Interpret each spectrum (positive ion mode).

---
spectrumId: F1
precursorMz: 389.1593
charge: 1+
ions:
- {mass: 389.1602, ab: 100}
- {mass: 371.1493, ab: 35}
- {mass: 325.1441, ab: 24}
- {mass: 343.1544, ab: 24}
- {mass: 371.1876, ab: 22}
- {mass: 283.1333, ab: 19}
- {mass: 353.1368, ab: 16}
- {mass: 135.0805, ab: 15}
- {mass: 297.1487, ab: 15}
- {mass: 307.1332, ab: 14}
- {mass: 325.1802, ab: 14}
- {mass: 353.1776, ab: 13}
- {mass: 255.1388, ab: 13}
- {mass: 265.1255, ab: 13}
The ion is C21H25O7+. RT = 5.3 min.
Peaks:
- 389.1602 = C21H25O7+ (precursor)
- 371.1493 = C21H23O6+ (loss of H2O)
- 343.1544 = C20H23O5+ (loss of CH2O2)
- 325.1441 = C20H21O4+ (loss of CH2O2 + H2O)
- 307.1332 = C20H19O3+ (loss of CH6O4)
- 297.1487 = C19H21O3+ (loss of C2H4O4)
- 283.1333 = C18H19O3+
- 255.1388 = C17H19O2+
- 135.0805 = C9H11O+

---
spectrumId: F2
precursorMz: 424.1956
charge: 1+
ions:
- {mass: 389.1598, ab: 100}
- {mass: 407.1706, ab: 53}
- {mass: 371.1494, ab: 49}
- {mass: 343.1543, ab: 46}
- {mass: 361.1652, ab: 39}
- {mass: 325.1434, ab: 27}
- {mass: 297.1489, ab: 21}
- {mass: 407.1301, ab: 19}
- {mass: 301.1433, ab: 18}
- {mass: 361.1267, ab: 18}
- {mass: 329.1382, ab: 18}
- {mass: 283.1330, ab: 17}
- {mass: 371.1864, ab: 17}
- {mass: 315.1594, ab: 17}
C21H30NO8+; most likely C21H26O8 as [M+NH4]+. No structure assigned. RT = 5.3 min.
Peaks:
- 407.1706 = C21H27O8+ (loss of NH3)
- 389.1598 = C21H25O7+ (loss of H2O + NH3)
- 371.1494 = C21H23O6+ (loss of 2 H2O + NH3)
- 361.1652 = C20H25O6+ (loss of CH5NO2)
- 343.1543 = C20H23O5+ (loss of CH7NO3)
- 329.1382 = C19H21O5+ (loss of C2H9NO3)
- 325.1434 = C20H21O4+ (loss of CH9NO4)
- 315.1594 = C19H23O4+
- 301.1433 = C18H21O4+
- 297.1489 = C19H21O3+
- 283.1330 = C18H19O3+

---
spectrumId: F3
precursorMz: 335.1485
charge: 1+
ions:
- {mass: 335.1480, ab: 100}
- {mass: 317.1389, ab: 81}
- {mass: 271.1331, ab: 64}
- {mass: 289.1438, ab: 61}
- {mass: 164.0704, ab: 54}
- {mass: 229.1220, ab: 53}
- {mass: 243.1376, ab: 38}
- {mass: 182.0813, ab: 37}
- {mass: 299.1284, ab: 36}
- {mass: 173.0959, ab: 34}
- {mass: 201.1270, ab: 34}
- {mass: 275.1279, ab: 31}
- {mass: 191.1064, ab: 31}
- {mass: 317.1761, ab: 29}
The ion is C18H23O6+. RT = 5.3 min.
Peaks:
- 335.1480 = C18H23O6+ (precursor)
- 317.1389 = C18H21O5+ (loss of H2O)
- 299.1284 = C18H19O4+ (loss of 2 H2O)
- 289.1438 = C17H21O4+ (loss of CH2O2)
- 275.1279 = C16H19O4+ (loss of C2H4O2)
- 271.1331 = C17H19O3+ (loss of CH2O2 + H2O)
- 243.1376 = C16H19O2+ (loss of C2H4O4)
- 229.1220 = C15H17O2+
- 201.1270 = C14H17O+
- 191.1064 = C12H15O2+
- 173.0959 = C12H13O+

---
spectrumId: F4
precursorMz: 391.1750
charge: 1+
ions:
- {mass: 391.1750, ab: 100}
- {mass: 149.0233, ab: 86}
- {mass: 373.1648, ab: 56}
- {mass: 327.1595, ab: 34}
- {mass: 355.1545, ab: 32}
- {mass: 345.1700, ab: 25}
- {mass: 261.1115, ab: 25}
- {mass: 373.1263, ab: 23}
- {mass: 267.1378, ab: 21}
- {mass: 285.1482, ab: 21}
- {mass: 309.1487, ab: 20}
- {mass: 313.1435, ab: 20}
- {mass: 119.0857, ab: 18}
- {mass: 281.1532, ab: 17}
Ion formula probably C21H27O7+. RT = 5.3 min.
Peaks:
- 391.1750 = C21H27O7+ (precursor)
- 373.1648 = C21H25O6+ (loss of H2O)
- 355.1545 = C21H23O5+ (loss of 2 H2O)
- 345.1700 = C20H25O5+ (loss of CH2O2)
- 327.1595 = C20H23O4+ (loss of CH2O2 + H2O)
- 313.1435 = C19H21O4+ (loss of C2H6O3)
- 309.1487 = C20H21O3+ (loss of CH6O4)
- 285.1482 = C18H21O3+
- 281.1532 = C19H21O2+
- 267.1378 = C18H19O2+
- 149.0233 = C8H5O3+
- 119.0857 = C9H11+

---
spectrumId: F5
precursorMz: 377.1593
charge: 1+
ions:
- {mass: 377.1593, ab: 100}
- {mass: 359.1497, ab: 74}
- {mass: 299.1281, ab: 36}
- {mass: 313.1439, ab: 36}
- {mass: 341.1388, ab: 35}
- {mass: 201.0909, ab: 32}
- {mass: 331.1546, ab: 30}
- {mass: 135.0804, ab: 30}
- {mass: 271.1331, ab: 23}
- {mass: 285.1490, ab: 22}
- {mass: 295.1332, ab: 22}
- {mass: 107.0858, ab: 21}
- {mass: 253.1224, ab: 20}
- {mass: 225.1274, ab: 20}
The ion is C20H25O7+. RT = 5.4 min.
Peaks:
- 377.1593 = C20H25O7+ (precursor)
- 359.1497 = C20H23O6+ (loss of H2O)
- 341.1388 = C20H21O5+ (loss of 2 H2O)
- 331.1546 = C19H23O5+ (loss of CH2O2)
- 313.1439 = C19H21O4+ (loss of CH2O2 + H2O)
- 299.1281 = C18H19O4+ (loss of C2H6O3)
- 295.1332 = C19H19O3+ (loss of CH6O4)
- 285.1490 = C18H21O3+ (loss of C2H4O4)
- 271.1331 = C17H19O3+
- 253.1224 = C17H17O2+
- 225.1274 = C16H17O+
- 201.0909 = C13H13O2+
- 135.0804 = C9H11O+
- 107.0858 = C8H11+

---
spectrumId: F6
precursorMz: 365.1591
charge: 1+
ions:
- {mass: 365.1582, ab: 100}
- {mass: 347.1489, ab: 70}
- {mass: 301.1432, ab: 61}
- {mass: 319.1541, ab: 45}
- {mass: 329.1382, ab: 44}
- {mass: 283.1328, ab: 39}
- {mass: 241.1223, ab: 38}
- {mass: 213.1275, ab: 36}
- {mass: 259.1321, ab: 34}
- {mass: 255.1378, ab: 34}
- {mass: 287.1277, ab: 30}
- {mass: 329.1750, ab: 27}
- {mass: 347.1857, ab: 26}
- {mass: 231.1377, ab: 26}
The ion is C19H25O7+. RT = 5.4 min.
Peaks:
- 365.1582 = C19H25O7+ (precursor)
- 347.1489 = C19H23O6+ (loss of H2O)
- 329.1382 = C19H21O5+ (loss of 2 H2O)
- 319.1541 = C18H23O5+ (loss of CH2O2)
- 301.1432 = C18H21O4+ (loss of CH2O2 + H2O)
- 287.1277 = C17H19O4+ (loss of C2H6O3)
- 283.1328 = C18H19O3+ (loss of CH6O4)
- 255.1378 = C17H19O2+
- 241.1223 = C16H17O2+
- 231.1377 = C15H19O2+
- 213.1275 = C15H17O+

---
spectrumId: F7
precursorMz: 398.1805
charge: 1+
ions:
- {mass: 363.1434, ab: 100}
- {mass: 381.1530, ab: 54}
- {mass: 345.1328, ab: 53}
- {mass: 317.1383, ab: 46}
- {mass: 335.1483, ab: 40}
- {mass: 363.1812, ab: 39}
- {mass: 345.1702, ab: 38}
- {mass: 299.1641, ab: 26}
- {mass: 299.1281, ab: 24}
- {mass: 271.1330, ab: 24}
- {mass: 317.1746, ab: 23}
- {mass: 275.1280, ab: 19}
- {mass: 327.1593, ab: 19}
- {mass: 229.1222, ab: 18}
C19H28NO8+; most likely C19H24O8 as [M+NH4]+. No structure assigned. RT = 5.4 min.
Peaks:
- 363.1434 = C19H23O7+ (loss of H2O + NH3)
- 345.1328 = C19H21O6+ (loss of 2 H2O + NH3)
- 317.1383 = C18H21O5+ (loss of CH7NO3)
- 299.1281 = C18H19O4+ (loss of CH9NO4)
- 275.1280 = C16H19O4+
- 271.1330 = C17H19O3+
- 229.1222 = C15H17O2+

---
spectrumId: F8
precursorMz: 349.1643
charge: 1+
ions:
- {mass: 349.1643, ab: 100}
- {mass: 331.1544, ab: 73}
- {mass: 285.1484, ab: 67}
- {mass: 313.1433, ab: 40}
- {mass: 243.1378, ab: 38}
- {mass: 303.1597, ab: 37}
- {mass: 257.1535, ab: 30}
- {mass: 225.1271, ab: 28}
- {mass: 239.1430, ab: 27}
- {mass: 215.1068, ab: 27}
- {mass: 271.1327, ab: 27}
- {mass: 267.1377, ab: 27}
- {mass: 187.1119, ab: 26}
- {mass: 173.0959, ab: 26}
The ion is C19H25O6+. RT = 5.4 min.
Peaks:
- 349.1643 = C19H25O6+ (precursor)
- 331.1544 = C19H23O5+ (loss of H2O)
- 313.1433 = C19H21O4+ (loss of 2 H2O)
- 303.1597 = C18H23O4+ (loss of CH2O2)
- 285.1484 = C18H21O3+ (loss of CH2O2 + H2O)
- 271.1327 = C17H19O3+ (loss of C2H6O3)
- 267.1377 = C18H19O2+ (loss of CH6O4)
- 257.1535 = C17H21O2+ (loss of C2H4O4)
- 243.1378 = C16H19O2+
- 239.1430 = C17H19O+
- 225.1271 = C16H17O+
- 215.1068 = C14H15O2+
- 187.1119 = C13H15O+
- 173.0959 = C12H13O+

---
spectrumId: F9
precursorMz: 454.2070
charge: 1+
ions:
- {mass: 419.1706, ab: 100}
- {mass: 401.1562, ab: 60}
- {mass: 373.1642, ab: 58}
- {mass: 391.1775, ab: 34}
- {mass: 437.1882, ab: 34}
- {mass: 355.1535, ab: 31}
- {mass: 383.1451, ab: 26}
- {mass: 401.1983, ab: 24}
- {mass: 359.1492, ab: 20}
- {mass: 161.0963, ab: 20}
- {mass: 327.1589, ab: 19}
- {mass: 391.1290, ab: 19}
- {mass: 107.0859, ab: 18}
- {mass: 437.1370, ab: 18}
C22H32NO9+; most likely C22H28O9 as [M+NH4]+. No structure assigned. RT = 5.4 min.
Peaks:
- 419.1706 = C22H27O8+ (loss of H2O + NH3)
- 373.1642 = C21H25O6+ (loss of CH7NO3)
- 359.1492 = C20H23O6+ (loss of C2H9NO3)
- 327.1589 = C20H23O4+
- 161.0963 = C11H13O+
- 107.0859 = C8H11+

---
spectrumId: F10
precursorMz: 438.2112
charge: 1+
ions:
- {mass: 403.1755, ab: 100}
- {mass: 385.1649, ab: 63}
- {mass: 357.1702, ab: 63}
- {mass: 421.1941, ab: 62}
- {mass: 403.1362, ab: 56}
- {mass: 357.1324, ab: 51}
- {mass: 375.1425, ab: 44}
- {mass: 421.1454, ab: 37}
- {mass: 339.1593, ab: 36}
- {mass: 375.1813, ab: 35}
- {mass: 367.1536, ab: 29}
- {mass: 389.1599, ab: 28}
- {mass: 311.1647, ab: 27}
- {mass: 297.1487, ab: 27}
C22H32NO8+; most likely C22H28O8 as [M+NH4]+. No structure assigned. RT = 5.4 min.
Peaks:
- 403.1755 = C22H27O7+ (loss of H2O + NH3)
- 389.1599 = C21H25O7+ (loss of CH7NO)
- 385.1649 = C22H25O6+ (loss of 2 H2O + NH3)
- 375.1813 = C21H27O6+ (loss of CH5NO2)
- 367.1536 = C22H23O5+ (loss of H9NO3)
- 357.1702 = C21H25O5+ (loss of CH7NO3)
- 339.1593 = C21H23O4+ (loss of CH9NO4)
- 311.1647 = C20H23O3+
- 297.1487 = C19H21O3+

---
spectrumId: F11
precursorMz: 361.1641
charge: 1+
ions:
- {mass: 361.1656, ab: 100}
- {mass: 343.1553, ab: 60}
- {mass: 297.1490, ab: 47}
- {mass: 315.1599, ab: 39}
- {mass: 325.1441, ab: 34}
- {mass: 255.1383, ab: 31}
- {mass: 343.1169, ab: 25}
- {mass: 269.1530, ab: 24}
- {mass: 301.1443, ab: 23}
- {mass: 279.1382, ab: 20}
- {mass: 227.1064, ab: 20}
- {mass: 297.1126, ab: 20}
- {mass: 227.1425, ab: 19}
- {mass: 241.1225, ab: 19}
The ion is C20H25O6+. RT = 5.5 min.
Peaks:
- 361.1656 = C20H25O6+ (precursor)
- 343.1553 = C20H23O5+ (loss of H2O)
- 325.1441 = C20H21O4+ (loss of 2 H2O)
- 315.1599 = C19H23O4+ (loss of CH2O2)
- 301.1443 = C18H21O4+ (loss of C2H4O2)
- 297.1490 = C19H21O3+ (loss of CH2O2 + H2O)
- 297.1126 = C18H17O4+ (loss of C2H8O2)
- 279.1382 = C19H19O2+ (loss of CH6O4)
- 255.1383 = C17H19O2+
- 241.1225 = C16H17O2+
- 227.1425 = C16H19O+
- 227.1064 = C15H15O2+

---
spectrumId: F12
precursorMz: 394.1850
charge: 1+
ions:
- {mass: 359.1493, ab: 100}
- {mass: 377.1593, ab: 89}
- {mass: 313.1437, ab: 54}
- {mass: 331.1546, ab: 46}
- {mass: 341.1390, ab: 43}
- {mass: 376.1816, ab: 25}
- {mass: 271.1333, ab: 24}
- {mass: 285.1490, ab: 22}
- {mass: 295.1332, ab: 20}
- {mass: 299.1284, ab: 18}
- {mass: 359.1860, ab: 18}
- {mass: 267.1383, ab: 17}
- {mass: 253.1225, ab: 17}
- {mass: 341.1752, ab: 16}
C20H28NO7+; most likely C20H24O7 as [M+NH4]+. No structure assigned. RT = 5.5 min.
Peaks:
- 377.1593 = C20H25O7+ (loss of NH3)
- 359.1493 = C20H23O6+ (loss of H2O + NH3)
- 341.1390 = C20H21O5+ (loss of 2 H2O + NH3)
- 331.1546 = C19H23O5+ (loss of CH5NO2)
- 313.1437 = C19H21O4+ (loss of CH7NO3)
- 299.1284 = C18H19O4+ (loss of C2H9NO3)
- 295.1332 = C19H19O3+ (loss of CH9NO4)
- 285.1490 = C18H21O3+
- 271.1333 = C17H19O3+
- 267.1383 = C18H19O2+
- 253.1225 = C17H17O2+

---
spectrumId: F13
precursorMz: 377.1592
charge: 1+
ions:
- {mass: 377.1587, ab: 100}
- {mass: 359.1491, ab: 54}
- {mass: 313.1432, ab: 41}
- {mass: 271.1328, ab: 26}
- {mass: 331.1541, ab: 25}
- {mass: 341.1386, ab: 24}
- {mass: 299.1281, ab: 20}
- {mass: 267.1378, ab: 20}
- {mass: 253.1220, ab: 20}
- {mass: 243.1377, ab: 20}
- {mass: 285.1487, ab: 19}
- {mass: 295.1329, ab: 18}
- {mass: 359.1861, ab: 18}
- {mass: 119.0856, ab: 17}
The ion is C20H25O7+. RT = 5.5 min.
Peaks:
- 377.1587 = C20H25O7+ (precursor)
- 359.1491 = C20H23O6+ (loss of H2O)
- 341.1386 = C20H21O5+ (loss of 2 H2O)
- 331.1541 = C19H23O5+ (loss of CH2O2)
- 313.1432 = C19H21O4+ (loss of CH2O2 + H2O)
- 299.1281 = C18H19O4+ (loss of C2H6O3)
- 295.1329 = C19H19O3+ (loss of CH6O4)
- 285.1487 = C18H21O3+ (loss of C2H4O4)
- 271.1328 = C17H19O3+
- 267.1378 = C18H19O2+
- 253.1220 = C17H17O2+
- 243.1377 = C16H19O2+
- 119.0856 = C9H11+

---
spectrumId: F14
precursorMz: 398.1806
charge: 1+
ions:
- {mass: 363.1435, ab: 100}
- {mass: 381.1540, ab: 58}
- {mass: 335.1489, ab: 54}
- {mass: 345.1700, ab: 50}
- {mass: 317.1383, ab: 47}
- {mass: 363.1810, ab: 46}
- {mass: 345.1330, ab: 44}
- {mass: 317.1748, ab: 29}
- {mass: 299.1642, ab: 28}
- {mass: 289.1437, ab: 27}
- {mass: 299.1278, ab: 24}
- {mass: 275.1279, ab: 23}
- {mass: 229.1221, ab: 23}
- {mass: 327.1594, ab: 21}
C19H28NO8+; most likely C19H24O8 as [M+NH4]+. No structure assigned. RT = 5.5 min.
Peaks:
- 381.1540 = C19H25O8+ (loss of NH3)
- 363.1435 = C19H23O7+ (loss of H2O + NH3)
- 345.1330 = C19H21O6+ (loss of 2 H2O + NH3)
- 335.1489 = C18H23O6+ (loss of CH5NO2)
- 317.1383 = C18H21O5+ (loss of CH7NO3)
- 299.1278 = C18H19O4+ (loss of CH9NO4)
- 289.1437 = C17H21O4+
- 275.1279 = C16H19O4+
- 229.1221 = C15H17O2+

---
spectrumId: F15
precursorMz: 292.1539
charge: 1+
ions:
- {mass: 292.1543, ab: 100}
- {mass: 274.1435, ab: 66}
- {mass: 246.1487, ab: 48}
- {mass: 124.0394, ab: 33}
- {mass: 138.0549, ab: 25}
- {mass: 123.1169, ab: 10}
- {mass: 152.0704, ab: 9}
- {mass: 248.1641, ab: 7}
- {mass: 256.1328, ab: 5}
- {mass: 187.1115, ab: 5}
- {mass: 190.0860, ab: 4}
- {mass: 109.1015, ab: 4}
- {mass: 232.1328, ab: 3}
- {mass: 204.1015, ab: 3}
C16H22NO4+; most likely C16H21NO4 as [M+H]+. No structure assigned. RT = 5.5 min.
Peaks:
- 292.1543 = C16H22NO4+ (precursor)
- 274.1435 = C16H20NO3+ (loss of H2O)
- 256.1328 = C16H18NO2+ (loss of 2 H2O)
- 248.1641 = C15H22NO2+ (loss of CO2)
- 246.1487 = C15H20NO2+ (loss of CH2O2)
- 232.1328 = C14H18NO2+ (loss of C2H4O2)
- 204.1015 = C12H14NO2+ (loss of C4H8O2)
- 190.0860 = C11H12NO2+
- 187.1115 = C13H15O+
- 152.0704 = C8H10NO2+
- 138.0549 = C7H8NO2+
- 124.0394 = C6H6NO2+
- 123.1169 = C9H15+
- 109.1015 = C8H13+

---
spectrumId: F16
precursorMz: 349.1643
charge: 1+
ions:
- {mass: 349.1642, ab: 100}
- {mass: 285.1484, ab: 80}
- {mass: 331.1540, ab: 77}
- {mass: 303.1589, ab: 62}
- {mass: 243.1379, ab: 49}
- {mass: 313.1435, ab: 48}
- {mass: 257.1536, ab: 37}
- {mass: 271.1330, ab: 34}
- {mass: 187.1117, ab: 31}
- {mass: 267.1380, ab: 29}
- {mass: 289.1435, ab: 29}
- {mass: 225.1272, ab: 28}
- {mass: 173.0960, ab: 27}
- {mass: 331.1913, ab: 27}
The ion is C19H25O6+. RT = 5.5 min.
Peaks:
- 349.1642 = C19H25O6+ (precursor)
- 331.1540 = C19H23O5+ (loss of H2O)
- 313.1435 = C19H21O4+ (loss of 2 H2O)
- 303.1589 = C18H23O4+ (loss of CH2O2)
- 289.1435 = C17H21O4+ (loss of C2H4O2)
- 285.1484 = C18H21O3+ (loss of CH2O2 + H2O)
- 271.1330 = C17H19O3+ (loss of C2H6O3)
- 267.1380 = C18H19O2+ (loss of CH6O4)
- 257.1536 = C17H21O2+ (loss of C2H4O4)
- 243.1379 = C16H19O2+
- 225.1272 = C16H17O+
- 187.1117 = C13H15O+
- 173.0960 = C12H13O+

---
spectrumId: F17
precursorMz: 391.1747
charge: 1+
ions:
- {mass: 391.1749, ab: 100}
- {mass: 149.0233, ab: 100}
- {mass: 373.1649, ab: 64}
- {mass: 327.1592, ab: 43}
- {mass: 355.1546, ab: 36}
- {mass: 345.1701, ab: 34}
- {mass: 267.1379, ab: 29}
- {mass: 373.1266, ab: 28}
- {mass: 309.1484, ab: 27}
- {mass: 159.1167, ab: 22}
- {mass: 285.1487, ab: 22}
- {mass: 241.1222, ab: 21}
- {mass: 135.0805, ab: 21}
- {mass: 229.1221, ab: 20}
The ion is C21H27O7+. RT = 5.5 min.
Peaks:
- 391.1749 = C21H27O7+ (precursor)
- 373.1649 = C21H25O6+ (loss of H2O)
- 355.1546 = C21H23O5+ (loss of 2 H2O)
- 345.1701 = C20H25O5+ (loss of CH2O2)
- 327.1592 = C20H23O4+ (loss of CH2O2 + H2O)
- 309.1484 = C20H21O3+ (loss of CH6O4)
- 285.1487 = C18H21O3+
- 267.1379 = C18H19O2+
- 241.1222 = C16H17O2+
- 229.1221 = C15H17O2+
- 159.1167 = C12H15+
- 149.0233 = C8H5O3+
- 135.0805 = C9H11O+

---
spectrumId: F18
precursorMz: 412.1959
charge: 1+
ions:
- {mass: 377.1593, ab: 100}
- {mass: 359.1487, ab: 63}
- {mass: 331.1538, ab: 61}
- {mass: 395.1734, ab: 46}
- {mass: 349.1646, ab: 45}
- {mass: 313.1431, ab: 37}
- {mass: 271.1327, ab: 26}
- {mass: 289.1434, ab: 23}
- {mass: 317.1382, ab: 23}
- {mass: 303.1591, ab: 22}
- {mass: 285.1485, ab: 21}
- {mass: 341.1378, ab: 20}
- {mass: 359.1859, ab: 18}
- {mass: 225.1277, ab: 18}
C20H30NO8+; most likely C20H26O8 as [M+NH4]+. No structure assigned. RT = 5.5 min.
Peaks:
- 377.1593 = C20H25O7+ (loss of H2O + NH3)
- 359.1487 = C20H23O6+ (loss of 2 H2O + NH3)
- 349.1646 = C19H25O6+ (loss of CH5NO2)
- 331.1538 = C19H23O5+ (loss of CH7NO3)
- 317.1382 = C18H21O5+ (loss of C2H9NO3)
- 313.1431 = C19H21O4+ (loss of CH9NO4)
- 303.1591 = C18H23O4+
- 289.1434 = C17H21O4+
- 285.1485 = C18H21O3+
- 271.1327 = C17H19O3+
- 225.1277 = C16H17O+

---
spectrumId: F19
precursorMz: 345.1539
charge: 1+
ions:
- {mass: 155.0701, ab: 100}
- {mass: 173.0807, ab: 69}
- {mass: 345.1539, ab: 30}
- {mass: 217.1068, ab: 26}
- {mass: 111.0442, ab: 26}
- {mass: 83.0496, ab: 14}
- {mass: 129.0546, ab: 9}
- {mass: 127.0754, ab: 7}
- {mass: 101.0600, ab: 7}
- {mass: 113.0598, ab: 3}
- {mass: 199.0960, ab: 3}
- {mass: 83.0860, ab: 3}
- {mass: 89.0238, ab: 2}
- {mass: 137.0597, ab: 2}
The ion is C16H25O8+. RT = 5.5 min.
Peaks:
- 345.1539 = C16H25O8+ (precursor)
- 217.1068 = C10H17O5+
- 173.0807 = C8H13O4+
- 155.0701 = C8H11O3+
- 129.0546 = C6H9O3+
- 127.0754 = C7H11O2+
- 111.0442 = C6H7O2+
- 101.0600 = C5H9O2+
- 83.0496 = C5H7O+

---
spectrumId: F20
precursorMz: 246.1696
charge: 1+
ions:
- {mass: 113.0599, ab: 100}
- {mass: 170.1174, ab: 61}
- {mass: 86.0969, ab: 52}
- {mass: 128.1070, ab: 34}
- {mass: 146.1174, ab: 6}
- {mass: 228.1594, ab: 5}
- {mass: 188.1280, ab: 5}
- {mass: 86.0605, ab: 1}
The ion is C12H24NO4+. Likely class: Carboxylic acids and derivatives. RT = 5.5 min.
Peaks:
- 228.1594 = C12H22NO3+ (loss of H2O)
- 188.1280 = C9H18NO3+ (loss of C3H6O)
- 170.1174 = C9H16NO2+ (loss of C3H8O2)
- 146.1174 = C7H16NO2+
- 128.1070 = C7H14NO+
- 113.0599 = C6H9O2+
- 86.0969 = C5H12N+

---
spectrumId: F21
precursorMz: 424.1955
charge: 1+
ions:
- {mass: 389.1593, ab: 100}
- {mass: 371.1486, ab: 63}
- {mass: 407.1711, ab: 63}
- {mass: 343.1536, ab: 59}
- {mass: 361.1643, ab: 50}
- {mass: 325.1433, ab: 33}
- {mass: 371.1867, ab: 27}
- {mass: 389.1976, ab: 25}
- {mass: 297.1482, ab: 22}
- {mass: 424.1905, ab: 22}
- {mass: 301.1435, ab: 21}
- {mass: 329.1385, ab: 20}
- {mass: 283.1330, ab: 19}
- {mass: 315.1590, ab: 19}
C21H30NO8+; most likely C21H26O8 as [M+NH4]+. No structure assigned. RT = 5.5 min.
Peaks:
- 407.1711 = C21H27O8+ (loss of NH3)
- 389.1593 = C21H25O7+ (loss of H2O + NH3)
- 371.1486 = C21H23O6+ (loss of 2 H2O + NH3)
- 361.1643 = C20H25O6+ (loss of CH5NO2)
- 343.1536 = C20H23O5+ (loss of CH7NO3)
- 329.1385 = C19H21O5+ (loss of C2H9NO3)
- 325.1433 = C20H21O4+ (loss of CH9NO4)
- 315.1590 = C19H23O4+
- 301.1435 = C18H21O4+
- 297.1482 = C19H21O3+
- 283.1330 = C18H19O3+

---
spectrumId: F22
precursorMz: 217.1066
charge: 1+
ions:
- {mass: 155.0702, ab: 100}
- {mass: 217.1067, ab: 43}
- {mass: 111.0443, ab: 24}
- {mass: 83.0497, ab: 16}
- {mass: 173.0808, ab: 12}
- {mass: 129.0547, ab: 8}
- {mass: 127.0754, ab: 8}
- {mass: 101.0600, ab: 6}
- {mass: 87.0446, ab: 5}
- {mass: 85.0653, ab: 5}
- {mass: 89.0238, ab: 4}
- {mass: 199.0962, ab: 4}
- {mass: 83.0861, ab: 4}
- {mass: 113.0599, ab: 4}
The ion is C10H17O5+. Possibly formed in the source. RT = 5.6 min.
Peaks:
- 217.1067 = C10H17O5+ (precursor)
- 199.0962 = C10H15O4+ (loss of H2O)
- 173.0808 = C8H13O4+ (loss of C2H4O)
- 155.0702 = C8H11O3+ (loss of C2H6O2)
- 129.0547 = C6H9O3+ (loss of C4H8O2)
- 127.0754 = C7H11O2+ (loss of C3H6O3)
- 111.0443 = C6H7O2+
- 101.0600 = C5H9O2+
- 89.0238 = C3H5O3+
- 87.0446 = C4H7O2+
- 85.0653 = C5H9O+
- 83.0861 = C6H11+
- 83.0497 = C5H7O+

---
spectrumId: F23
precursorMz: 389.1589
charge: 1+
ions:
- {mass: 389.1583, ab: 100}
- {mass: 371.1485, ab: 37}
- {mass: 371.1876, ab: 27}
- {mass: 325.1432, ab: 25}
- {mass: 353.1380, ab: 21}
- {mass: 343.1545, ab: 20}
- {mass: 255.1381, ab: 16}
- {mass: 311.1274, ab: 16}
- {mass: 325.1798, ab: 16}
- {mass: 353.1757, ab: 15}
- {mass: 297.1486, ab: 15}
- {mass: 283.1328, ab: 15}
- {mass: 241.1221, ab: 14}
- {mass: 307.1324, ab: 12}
The ion is C21H25O7+. RT = 5.6 min.
Peaks:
- 389.1583 = C21H25O7+ (precursor)
- 371.1485 = C21H23O6+ (loss of H2O)
- 353.1380 = C21H21O5+ (loss of 2 H2O)
- 343.1545 = C20H23O5+ (loss of CH2O2)
- 325.1432 = C20H21O4+ (loss of CH2O2 + H2O)
- 311.1274 = C19H19O4+ (loss of C2H6O3)
- 307.1324 = C20H19O3+ (loss of CH6O4)
- 297.1486 = C19H21O3+ (loss of C2H4O4)
- 283.1328 = C18H19O3+
- 255.1381 = C17H19O2+
- 241.1221 = C16H17O2+

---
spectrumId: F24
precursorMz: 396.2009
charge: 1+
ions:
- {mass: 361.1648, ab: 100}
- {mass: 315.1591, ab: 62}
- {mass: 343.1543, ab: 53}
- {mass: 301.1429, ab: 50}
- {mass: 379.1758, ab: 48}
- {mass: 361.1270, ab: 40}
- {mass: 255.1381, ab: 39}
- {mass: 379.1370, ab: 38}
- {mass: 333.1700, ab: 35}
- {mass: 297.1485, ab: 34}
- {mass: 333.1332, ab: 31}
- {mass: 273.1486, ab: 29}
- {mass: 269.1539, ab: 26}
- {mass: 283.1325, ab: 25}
C20H30NO7+; most likely C20H26O7 as [M+NH4]+. No structure assigned. RT = 5.6 min.
Peaks:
- 379.1758 = C20H27O7+ (loss of NH3)
- 361.1648 = C20H25O6+ (loss of H2O + NH3)
- 343.1543 = C20H23O5+ (loss of 2 H2O + NH3)
- 333.1700 = C19H25O5+ (loss of CH5NO2)
- 333.1332 = C18H21O6+ (loss of C2H9NO)
- 315.1591 = C19H23O4+ (loss of CH7NO3)
- 297.1485 = C19H21O3+ (loss of CH9NO4)
- 283.1325 = C18H19O3+
- 273.1486 = C17H21O3+
- 269.1539 = C18H21O2+
- 255.1381 = C17H19O2+

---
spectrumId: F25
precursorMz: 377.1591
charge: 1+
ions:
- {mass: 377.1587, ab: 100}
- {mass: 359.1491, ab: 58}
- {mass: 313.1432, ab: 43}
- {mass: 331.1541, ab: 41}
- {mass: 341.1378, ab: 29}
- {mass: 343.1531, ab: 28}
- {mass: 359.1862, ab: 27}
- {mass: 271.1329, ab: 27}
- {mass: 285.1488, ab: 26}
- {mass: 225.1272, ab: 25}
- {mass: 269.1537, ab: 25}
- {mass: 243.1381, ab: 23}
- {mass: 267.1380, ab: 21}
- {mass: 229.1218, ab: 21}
The ion is C20H25O7+. RT = 5.7 min.
Peaks:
- 377.1587 = C20H25O7+ (precursor)
- 359.1491 = C20H23O6+ (loss of H2O)
- 331.1541 = C19H23O5+ (loss of CH2O2)
- 313.1432 = C19H21O4+ (loss of CH2O2 + H2O)
- 285.1488 = C18H21O3+ (loss of C2H4O4)
- 271.1329 = C17H19O3+
- 269.1537 = C18H21O2+
- 267.1380 = C18H19O2+
- 243.1381 = C16H19O2+
- 229.1218 = C15H17O2+
- 225.1272 = C16H17O+

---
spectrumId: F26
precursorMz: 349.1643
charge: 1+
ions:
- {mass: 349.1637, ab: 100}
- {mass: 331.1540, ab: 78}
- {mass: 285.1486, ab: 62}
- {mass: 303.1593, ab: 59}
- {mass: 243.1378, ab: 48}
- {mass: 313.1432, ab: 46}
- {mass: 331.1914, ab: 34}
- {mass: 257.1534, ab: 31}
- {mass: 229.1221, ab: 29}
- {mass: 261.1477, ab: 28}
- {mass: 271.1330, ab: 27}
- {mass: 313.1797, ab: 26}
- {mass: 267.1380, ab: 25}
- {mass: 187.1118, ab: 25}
C19H25O6+; most likely C19H24O6 as [M+H]+. No structure assigned. RT = 5.7 min.
Peaks:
- 349.1637 = C19H25O6+ (precursor)
- 331.1540 = C19H23O5+ (loss of H2O)
- 313.1432 = C19H21O4+ (loss of 2 H2O)
- 303.1593 = C18H23O4+ (loss of CH2O2)
- 285.1486 = C18H21O3+ (loss of CH2O2 + H2O)
- 271.1330 = C17H19O3+ (loss of C2H6O3)
- 267.1380 = C18H19O2+ (loss of CH6O4)
- 257.1534 = C17H21O2+ (loss of C2H4O4)
- 243.1378 = C16H19O2+
- 229.1221 = C15H17O2+
- 187.1118 = C13H15O+

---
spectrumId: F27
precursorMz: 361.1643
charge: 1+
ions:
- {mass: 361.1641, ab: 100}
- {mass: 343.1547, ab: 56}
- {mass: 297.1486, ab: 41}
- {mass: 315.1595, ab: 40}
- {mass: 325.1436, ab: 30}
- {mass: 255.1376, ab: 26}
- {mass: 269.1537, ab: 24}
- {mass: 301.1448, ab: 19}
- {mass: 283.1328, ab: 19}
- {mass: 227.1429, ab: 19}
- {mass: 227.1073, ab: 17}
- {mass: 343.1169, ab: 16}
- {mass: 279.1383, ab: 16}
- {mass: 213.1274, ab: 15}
The ion is C20H25O6+. RT = 5.7 min.
Peaks:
- 361.1641 = C20H25O6+ (precursor)
- 343.1547 = C20H23O5+ (loss of H2O)
- 325.1436 = C20H21O4+ (loss of 2 H2O)
- 315.1595 = C19H23O4+ (loss of CH2O2)
- 301.1448 = C18H21O4+ (loss of C2H4O2)
- 297.1486 = C19H21O3+ (loss of CH2O2 + H2O)
- 283.1328 = C18H19O3+ (loss of C2H6O3)
- 279.1383 = C19H19O2+ (loss of CH6O4)
- 269.1537 = C18H21O2+ (loss of C2H4O4)
- 255.1376 = C17H19O2+
- 227.1429 = C16H19O+
- 227.1073 = C15H15O2+
- 213.1274 = C15H17O+

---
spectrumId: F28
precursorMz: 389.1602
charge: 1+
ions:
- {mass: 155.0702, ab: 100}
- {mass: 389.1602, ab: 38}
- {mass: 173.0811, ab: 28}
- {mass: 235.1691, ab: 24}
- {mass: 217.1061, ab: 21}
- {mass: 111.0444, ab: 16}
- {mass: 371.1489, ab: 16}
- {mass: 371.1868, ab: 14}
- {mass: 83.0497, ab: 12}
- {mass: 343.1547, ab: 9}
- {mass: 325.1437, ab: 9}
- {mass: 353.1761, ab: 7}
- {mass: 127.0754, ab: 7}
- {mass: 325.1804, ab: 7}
The ion is C21H25O7+. RT = 5.7 min.
Peaks:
- 389.1602 = C21H25O7+ (precursor)
- 371.1489 = C21H23O6+ (loss of H2O)
- 343.1547 = C20H23O5+ (loss of CH2O2)
- 325.1437 = C20H21O4+ (loss of CH2O2 + H2O)
- 173.0811 = C8H13O4+
- 155.0702 = C8H11O3+
- 127.0754 = C7H11O2+
- 111.0444 = C6H7O2+
- 83.0497 = C5H7O+

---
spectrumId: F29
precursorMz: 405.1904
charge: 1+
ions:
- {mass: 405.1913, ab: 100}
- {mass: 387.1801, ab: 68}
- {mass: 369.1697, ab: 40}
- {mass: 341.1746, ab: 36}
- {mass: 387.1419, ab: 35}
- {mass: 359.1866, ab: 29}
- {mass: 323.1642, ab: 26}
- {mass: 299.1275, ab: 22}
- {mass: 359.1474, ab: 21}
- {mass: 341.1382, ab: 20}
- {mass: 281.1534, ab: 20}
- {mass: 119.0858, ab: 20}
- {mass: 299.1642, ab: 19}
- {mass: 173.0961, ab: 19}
C22H29O7+; most likely C22H28O7 as [M+H]+. No structure assigned. RT = 5.7 min.
Peaks:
- 405.1913 = C22H29O7+ (precursor)
- 387.1801 = C22H27O6+ (loss of H2O)
- 369.1697 = C22H25O5+ (loss of 2 H2O)
- 359.1866 = C21H27O5+ (loss of CH2O2)
- 341.1746 = C21H25O4+ (loss of CH2O2 + H2O)
- 341.1382 = C20H21O5+ (loss of C2H8O2)
- 323.1642 = C21H23O3+ (loss of CH6O4)
- 299.1642 = C19H23O3+
- 299.1275 = C18H19O4+
- 281.1534 = C19H21O2+
- 173.0961 = C12H13O+
- 119.0858 = C9H11+

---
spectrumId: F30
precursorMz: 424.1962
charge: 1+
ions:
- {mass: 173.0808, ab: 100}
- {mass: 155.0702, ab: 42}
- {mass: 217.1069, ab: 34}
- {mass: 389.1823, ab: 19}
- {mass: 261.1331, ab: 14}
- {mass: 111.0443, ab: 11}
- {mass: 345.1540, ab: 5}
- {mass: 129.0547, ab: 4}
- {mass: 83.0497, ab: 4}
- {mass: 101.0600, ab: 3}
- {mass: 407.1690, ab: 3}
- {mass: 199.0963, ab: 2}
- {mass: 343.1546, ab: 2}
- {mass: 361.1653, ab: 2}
The ion is C21H30NO8+. This ion alone may not settle the call. RT = 5.7 min.
Peaks:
- 345.1540 = C16H25O8+ (loss of C5H5N)
- 261.1331 = C12H21O6+
- 217.1069 = C10H17O5+
- 173.0808 = C8H13O4+
- 155.0702 = C8H11O3+
- 129.0547 = C6H9O3+
- 111.0443 = C6H7O2+

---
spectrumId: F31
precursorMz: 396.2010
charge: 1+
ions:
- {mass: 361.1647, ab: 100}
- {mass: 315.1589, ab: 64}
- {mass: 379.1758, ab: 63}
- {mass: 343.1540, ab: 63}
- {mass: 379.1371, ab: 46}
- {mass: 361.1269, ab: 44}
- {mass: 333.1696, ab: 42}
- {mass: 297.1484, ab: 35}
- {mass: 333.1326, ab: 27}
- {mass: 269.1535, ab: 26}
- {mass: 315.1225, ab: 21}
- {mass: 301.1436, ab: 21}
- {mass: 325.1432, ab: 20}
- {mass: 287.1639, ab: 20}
C20H30NO7+; most likely C20H26O7 as [M+NH4]+. No structure assigned. RT = 5.7 min.
Peaks:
- 379.1758 = C20H27O7+ (loss of NH3)
- 361.1647 = C20H25O6+ (loss of H2O + NH3)
- 343.1540 = C20H23O5+ (loss of 2 H2O + NH3)
- 333.1696 = C19H25O5+ (loss of CH5NO2)
- 325.1432 = C20H21O4+ (loss of H9NO3)
- 315.1589 = C19H23O4+ (loss of CH7NO3)
- 315.1225 = C18H19O5+ (loss of C2H11NO2)
- 301.1436 = C18H21O4+ (loss of C2H9NO3)
- 297.1484 = C19H21O3+ (loss of CH9NO4)
- 287.1639 = C18H23O3+
- 269.1535 = C18H21O2+

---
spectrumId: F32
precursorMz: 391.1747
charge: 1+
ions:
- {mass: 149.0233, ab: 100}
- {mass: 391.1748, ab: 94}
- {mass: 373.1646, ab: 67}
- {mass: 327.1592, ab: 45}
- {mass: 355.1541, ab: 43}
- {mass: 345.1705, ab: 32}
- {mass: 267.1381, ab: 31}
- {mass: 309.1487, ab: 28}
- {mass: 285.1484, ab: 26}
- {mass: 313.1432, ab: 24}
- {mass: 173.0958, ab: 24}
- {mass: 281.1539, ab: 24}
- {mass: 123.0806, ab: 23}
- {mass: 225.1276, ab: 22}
The ion is C21H27O7+. RT = 5.7 min.
Peaks:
- 391.1748 = C21H27O7+ (precursor)
- 373.1646 = C21H25O6+ (loss of H2O)
- 355.1541 = C21H23O5+ (loss of 2 H2O)
- 345.1705 = C20H25O5+ (loss of CH2O2)
- 327.1592 = C20H23O4+ (loss of CH2O2 + H2O)
- 313.1432 = C19H21O4+ (loss of C2H6O3)
- 309.1487 = C20H21O3+ (loss of CH6O4)
- 285.1484 = C18H21O3+
- 281.1539 = C19H21O2+
- 267.1381 = C18H19O2+
- 225.1276 = C16H17O+
- 173.0958 = C12H13O+
- 149.0233 = C8H5O3+
- 123.0806 = C8H11O+

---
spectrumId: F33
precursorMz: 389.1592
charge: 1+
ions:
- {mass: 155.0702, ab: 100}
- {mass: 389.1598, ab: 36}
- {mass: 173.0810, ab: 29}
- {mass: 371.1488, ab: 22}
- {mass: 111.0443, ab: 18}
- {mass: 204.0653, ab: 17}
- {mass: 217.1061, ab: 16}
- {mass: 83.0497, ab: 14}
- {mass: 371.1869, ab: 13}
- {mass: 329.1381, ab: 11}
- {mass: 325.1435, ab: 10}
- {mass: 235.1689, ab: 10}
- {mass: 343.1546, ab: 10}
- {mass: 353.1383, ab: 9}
The ion is C21H25O7+. RT = 5.7 min.
Peaks:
- 389.1598 = C21H25O7+ (precursor)
- 371.1488 = C21H23O6+ (loss of H2O)
- 353.1383 = C21H21O5+ (loss of 2 H2O)
- 343.1546 = C20H23O5+ (loss of CH2O2)
- 329.1381 = C19H21O5+ (loss of C2H4O2)
- 325.1435 = C20H21O4+ (loss of CH2O2 + H2O)
- 173.0810 = C8H13O4+
- 155.0702 = C8H11O3+
- 111.0443 = C6H7O2+
- 83.0497 = C5H7O+

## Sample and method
Source given for the study: environmental samples
Mass spectrometer: Q Exactive
Preparation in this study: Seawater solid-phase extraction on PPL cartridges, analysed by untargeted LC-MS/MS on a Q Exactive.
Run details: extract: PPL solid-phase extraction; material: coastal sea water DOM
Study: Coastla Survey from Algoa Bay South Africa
